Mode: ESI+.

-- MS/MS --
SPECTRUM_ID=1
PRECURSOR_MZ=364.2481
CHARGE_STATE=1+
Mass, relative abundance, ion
81.0706, 10, C6H9+
107.0858, 7, C8H11+
110.0970, 9, C7H12N+
194.1542, 16, C12H20NO+
328.2010, 14, 
328.2289, 20, C21H30NO2+
329.1396, 9, 
346.2380, 62, C21H32NO3+
347.1500, 12, 
364.2487, 100, C21H34NO4+ precursor
ID: Composition C21H34NO4+; not identified further. Estimated probability 1.00. RT 6.1 min.

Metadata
Source given for the study: environmental samples
Acquired on: Q Exactive
Preparation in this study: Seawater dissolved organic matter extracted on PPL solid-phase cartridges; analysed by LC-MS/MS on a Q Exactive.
Sample metadata: setting: coastal survey (SMART); extract: PPL solid phase extraction; material: seawater dissolved organic matter (PPL extract)
Dataset: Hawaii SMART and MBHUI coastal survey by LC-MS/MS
